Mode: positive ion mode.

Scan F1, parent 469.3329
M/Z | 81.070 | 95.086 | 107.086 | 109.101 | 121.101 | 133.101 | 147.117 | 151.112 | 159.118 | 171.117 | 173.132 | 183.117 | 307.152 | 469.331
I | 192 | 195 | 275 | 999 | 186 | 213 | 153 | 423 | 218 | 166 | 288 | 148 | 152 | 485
assignment | C6H9+ | C7H11+ | C8H11+ | C8H13+ | C9H13+ | C10H13+ | C11H15+ | C10H15O+ | C12H15+ | C13H15+ | C13H17+ | C14H15+ | - | precursor
Composition C30H45O4+; not identified further. Observed at 168 s.

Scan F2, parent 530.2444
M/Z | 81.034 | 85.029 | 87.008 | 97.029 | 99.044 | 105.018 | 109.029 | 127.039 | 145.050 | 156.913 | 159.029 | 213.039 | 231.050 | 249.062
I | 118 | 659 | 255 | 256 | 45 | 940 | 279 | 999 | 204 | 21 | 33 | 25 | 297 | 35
assignment | C5H5O+ | C4H5O2+ | C3H3O3+ | C5H5O2+ | C5H7O2+ | C3H5O4+ | C6H5O2+ | C6H7O3+ | C6H9O4+ | - | - | - | C9H11O7+ | -
C21H40NO14+; most likely C21H36O14 as [M+NH4]+. No structure assigned. Observed at 162 s.

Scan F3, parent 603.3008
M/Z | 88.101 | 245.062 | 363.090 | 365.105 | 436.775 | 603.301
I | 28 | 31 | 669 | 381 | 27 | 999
assignment | - | - | C12H20NaO11+ | C12H22NaO11+ | - | precursor
C27H48NaO13+; most likely C27H48O13 as [M+Na]+. No structure assigned. Observed at 162 s.

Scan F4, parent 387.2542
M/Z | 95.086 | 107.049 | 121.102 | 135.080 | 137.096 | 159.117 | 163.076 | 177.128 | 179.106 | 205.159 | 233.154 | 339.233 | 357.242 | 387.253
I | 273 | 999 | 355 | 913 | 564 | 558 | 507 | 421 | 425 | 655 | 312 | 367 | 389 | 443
assignment | C7H11+ | C7H7O+ | C9H13+ | C9H11O+ | C9H13O+ | C12H15+ | C10H11O2+ | C12H17O+ | C11H15O2+ | C14H21O+ loss of C10H14O3 | C15H21O2+ loss of C9H14O2 | C23H31O2+ loss of CH4O2 | C23H33O3+ loss of CH2O | precursor
Composition C24H35O4+; not identified further. Observed at 169 s.

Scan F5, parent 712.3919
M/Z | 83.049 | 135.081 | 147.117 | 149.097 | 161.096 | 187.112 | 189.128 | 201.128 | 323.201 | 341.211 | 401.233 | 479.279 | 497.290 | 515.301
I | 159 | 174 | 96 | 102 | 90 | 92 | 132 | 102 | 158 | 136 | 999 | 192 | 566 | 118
assignment | C5H7O+ | C9H11O+ | C11H15+ | C10H13O+ | C11H13O+ | C13H15O+ | C13H17O+ | C14H17O+ | C22H27O2+ | C22H29O3+ | C24H33O5+ | - | - | C30H43O7+ loss of C6H15NO6
C36H58NO13+; most likely C36H54O13 as [M+NH4]+. No structure assigned. Class: Steroids and steroid derivatives. Observed at 167 s.

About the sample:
Species: Cucumis melo
MS platform: Q Exactive
Study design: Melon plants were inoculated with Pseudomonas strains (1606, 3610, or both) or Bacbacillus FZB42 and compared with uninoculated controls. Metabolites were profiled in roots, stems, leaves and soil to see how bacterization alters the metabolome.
Treatment: Bacillus FZB42
Material: root
Project: bacterized plants
Keywords: Bacterized plants
